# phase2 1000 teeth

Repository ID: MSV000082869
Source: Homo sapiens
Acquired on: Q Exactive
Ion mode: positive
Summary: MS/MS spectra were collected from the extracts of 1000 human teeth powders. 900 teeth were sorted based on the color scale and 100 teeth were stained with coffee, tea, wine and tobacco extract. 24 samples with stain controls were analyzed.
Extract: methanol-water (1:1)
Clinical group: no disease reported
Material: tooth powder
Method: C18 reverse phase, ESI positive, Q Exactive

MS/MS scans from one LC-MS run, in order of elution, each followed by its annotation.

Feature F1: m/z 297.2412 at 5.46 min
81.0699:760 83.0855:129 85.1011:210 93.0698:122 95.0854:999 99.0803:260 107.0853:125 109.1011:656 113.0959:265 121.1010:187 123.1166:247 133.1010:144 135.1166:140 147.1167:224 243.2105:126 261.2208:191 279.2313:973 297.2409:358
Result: Composition C18H33O3+; not identified further.
Peak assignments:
m/z 297.2409 precursor
m/z 279.2313 C18H31O2+ (loss of H2O)
m/z 261.2208 C18H29O+ (loss of 2 H2O)
m/z 243.2105 C18H27+ (loss of 3 H2O)
m/z 147.1167 C11H15+
m/z 135.1166 C10H15+
m/z 133.1010 C10H13+
m/z 123.1166 C9H15+
m/z 121.1010 C9H13+
m/z 113.0959 C7H13O+
m/z 109.1011 C8H13+
m/z 107.0853 C8H11+
m/z 99.0803 C6H11O+
m/z 95.0854 C7H11+
m/z 93.0698 C7H9+
m/z 85.1011 C6H13+
m/z 83.0855 C6H11+
m/z 81.0699 C6H9+

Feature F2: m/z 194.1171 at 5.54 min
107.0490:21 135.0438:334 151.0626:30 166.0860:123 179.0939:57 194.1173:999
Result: Composition C11H16NO2+; not identified further.
Structure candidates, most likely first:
Ethyl 4-(dimethylamino)benzoate, CCOC(=O)c1ccc(N(C)C)cc1 as [M+H]+: 0.24
2-ethoxy-4-[1-hydroxy-2-(methylamino)ethyl]phenol, CCOc1cc(C(O)CNC)ccc1O as [M+H-H2O]+: 0.07
other: 0.69
Peak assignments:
m/z 194.1173 precursor
m/z 179.0939 C10H13NO2+•
m/z 166.0860 C9H12NO2+ (loss of C2H4)
m/z 135.0438 C8H7O2+ (loss of C3H9N)
m/z 107.0490 C7H7O+ (loss of C4H9NO)

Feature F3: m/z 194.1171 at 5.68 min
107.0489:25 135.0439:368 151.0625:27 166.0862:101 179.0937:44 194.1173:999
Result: Composition C11H16NO2+; not identified further.
Structure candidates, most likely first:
Ethyl 4-(dimethylamino)benzoate, CCOC(=O)c1ccc(N(C)C)cc1 as [M+H]+: 0.24
2-ethoxy-4-[1-hydroxy-2-(methylamino)ethyl]phenol, CCOc1cc(C(O)CNC)ccc1O as [M+H-H2O]+: 0.07
other: 0.69
Peak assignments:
m/z 194.1173 precursor
m/z 179.0937 C10H13NO2+•
m/z 166.0862 C9H12NO2+ (loss of C2H4)
m/z 135.0439 C8H7O2+ (loss of C3H9N)
m/z 107.0489 C7H7O+ (loss of C4H9NO)

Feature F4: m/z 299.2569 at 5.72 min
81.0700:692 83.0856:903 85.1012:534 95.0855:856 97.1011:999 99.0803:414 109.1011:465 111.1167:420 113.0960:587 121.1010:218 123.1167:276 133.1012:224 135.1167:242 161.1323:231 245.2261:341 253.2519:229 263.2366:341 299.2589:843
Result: Composition C18H35O3+; not identified further.
Peak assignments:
m/z 299.2589 precursor
m/z 263.2366 C18H31O+ (loss of 2 H2O)
m/z 253.2519 C17H33O+ (loss of CH2O2)
m/z 245.2261 C18H29+ (loss of 3 H2O)
m/z 161.1323 C12H17+
m/z 135.1167 C10H15+
m/z 133.1012 C10H13+
m/z 123.1167 C9H15+
m/z 121.1010 C9H13+
m/z 113.0960 C7H13O+
m/z 111.1167 C8H15+
m/z 109.1011 C8H13+
m/z 99.0803 C6H11O+
m/z 97.1011 C7H13+
m/z 95.0855 C7H11+
m/z 85.1012 C6H13+
m/z 83.0856 C6H11+
m/z 81.0700 C6H9+

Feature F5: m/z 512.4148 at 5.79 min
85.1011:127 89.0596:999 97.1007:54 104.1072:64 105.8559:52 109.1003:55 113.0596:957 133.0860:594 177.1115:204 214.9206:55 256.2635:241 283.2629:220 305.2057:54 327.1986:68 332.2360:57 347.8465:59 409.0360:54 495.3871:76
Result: Composition C26H58NO8+; not identified further. Class: Organooxygen compounds.
Peak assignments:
m/z 495.3871 C26H55O8+ (loss of NH3)
m/z 256.2635 C16H34NO+
m/z 177.1115 C8H17O4+
m/z 133.0860 C6H13O3+
m/z 113.0596 C6H9O2+
m/z 109.1003 C8H13+
m/z 97.1007 C7H13+
m/z 89.0596 C4H9O2+
m/z 85.1011 C6H13+

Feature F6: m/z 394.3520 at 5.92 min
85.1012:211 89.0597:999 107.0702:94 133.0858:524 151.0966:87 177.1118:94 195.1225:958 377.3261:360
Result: C21H48NO5+; most likely C21H44O5 as [M+NH4]+. No structure assigned.
Structure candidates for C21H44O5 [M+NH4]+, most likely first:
2-[2-[2-(2-tridecoxyethoxy)ethoxy]ethoxy]ethanol, CCCCCCCCCCCCCOCCOCCOCCOCCO: 0.13
2-[2-[2-(2-tridecan-7-yloxyethoxy)ethoxy]ethoxy]ethanol, CCCCCCC(CCCCCC)OCCOCCOCCOCCO: 0.06
CCCCCCCCCCCC(C)OCCOCCOCCOCCO (in silico): 0.04
other: 0.77
Peak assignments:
m/z 377.3261 C21H45O5+ (loss of NH3)
m/z 195.1225 C8H19O5+
m/z 151.0966 C6H15O4+
m/z 107.0702 C4H11O3+
m/z 85.1012 C6H13+

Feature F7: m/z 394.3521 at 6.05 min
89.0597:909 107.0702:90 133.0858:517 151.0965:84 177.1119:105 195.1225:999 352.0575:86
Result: C21H48NO5+; most likely C21H44O5 as [M+NH4]+. No structure assigned.
Structure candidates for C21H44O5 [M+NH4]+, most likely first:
2-[2-[2-(2-tridecoxyethoxy)ethoxy]ethoxy]ethanol, CCCCCCCCCCCCCOCCOCCOCCOCCO: 0.13
2-[2-[2-(2-tridecan-7-yloxyethoxy)ethoxy]ethoxy]ethanol, CCCCCCC(CCCCCC)OCCOCCOCCOCCO: 0.06
CCCCCCCCCCCC(C)OCCOCCOCCOCCO (in silico): 0.04
other: 0.77
Peak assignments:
m/z 195.1225 C8H19O5+
m/z 151.0965 C6H15O4+
m/z 107.0702 C4H11O3+

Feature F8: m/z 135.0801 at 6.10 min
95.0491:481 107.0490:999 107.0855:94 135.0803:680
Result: Composition C9H11O+; not identified further. Class: Phenol ethers.
Peak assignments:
m/z 135.0803 precursor
m/z 107.0855 C8H11+ (loss of CO)
m/z 107.0490 C7H7O+ (loss of C2H4)
m/z 95.0491 C6H7O+ (loss of C3H4)
